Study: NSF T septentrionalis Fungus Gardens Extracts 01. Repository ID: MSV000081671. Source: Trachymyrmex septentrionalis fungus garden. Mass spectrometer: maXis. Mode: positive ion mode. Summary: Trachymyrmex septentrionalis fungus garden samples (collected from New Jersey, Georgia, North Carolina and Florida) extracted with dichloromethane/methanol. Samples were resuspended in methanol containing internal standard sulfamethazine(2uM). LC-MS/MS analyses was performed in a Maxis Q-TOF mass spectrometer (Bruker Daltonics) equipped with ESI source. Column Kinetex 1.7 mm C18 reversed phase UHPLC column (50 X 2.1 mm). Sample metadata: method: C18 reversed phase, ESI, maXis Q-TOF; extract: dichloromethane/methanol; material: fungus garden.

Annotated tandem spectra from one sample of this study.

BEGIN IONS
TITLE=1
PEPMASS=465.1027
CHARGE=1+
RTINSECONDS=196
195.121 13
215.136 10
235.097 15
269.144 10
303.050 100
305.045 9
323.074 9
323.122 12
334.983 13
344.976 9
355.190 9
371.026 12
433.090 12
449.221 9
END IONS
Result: Ion formula C21H21O12+; adduct and structure open.
Assigned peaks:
- 235.097 C13H15O4+
- 303.050 C15H11O7+ loss of C6H10O5
- 323.074 C15H15O8+ loss of C6H6O4

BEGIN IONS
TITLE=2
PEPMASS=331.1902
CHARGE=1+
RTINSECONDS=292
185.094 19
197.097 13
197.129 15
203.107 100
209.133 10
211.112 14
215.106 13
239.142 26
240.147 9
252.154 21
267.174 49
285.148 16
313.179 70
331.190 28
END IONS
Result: Ion formula C20H27O4+; adduct and structure open.
Assigned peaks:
- 203.107 C13H15O2+ loss of C7H12O2
- 209.133 C16H17+ loss of C4H10O4
- 211.112 C15H15O+ loss of C5H12O3
- 215.106 C14H15O2+ loss of C6H12O2
- 239.142 C17H19O+ loss of C3H8O3
- 267.174 C19H23O+ loss of CH2O2 + H2O
- 285.148 C18H21O3+ loss of C2H6O
- 313.179 C20H25O3+ loss of H2O
- 331.190 precursor

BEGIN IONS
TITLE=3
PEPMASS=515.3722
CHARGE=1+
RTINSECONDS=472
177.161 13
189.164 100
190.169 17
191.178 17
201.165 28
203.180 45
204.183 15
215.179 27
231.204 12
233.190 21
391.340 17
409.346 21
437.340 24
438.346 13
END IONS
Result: C32H51O5+; most likely C32H50O5 as [M+H]+. No structure assigned. Likely class: Prenol lipids.
Assigned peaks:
- 189.164 C14H21+
- 201.165 C15H21+
- 203.180 C15H23+
- 215.179 C16H23+
- 233.190 C16H25O+
- 409.346 C29H45O+ loss of C3H6O4
- 437.340 C30H45O2+ loss of C2H6O3

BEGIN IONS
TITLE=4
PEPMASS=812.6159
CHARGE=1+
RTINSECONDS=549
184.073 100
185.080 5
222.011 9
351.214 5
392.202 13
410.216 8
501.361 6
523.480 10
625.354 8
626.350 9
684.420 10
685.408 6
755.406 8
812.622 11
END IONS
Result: PC 38:3, C46H86NO8P, [M+H]+; phosphatidylcholine by its class-specific fragments. Only the total of carbons and double bonds is known.
Assigned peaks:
- 184.073 C5H15NO4P+
- 812.622 precursor
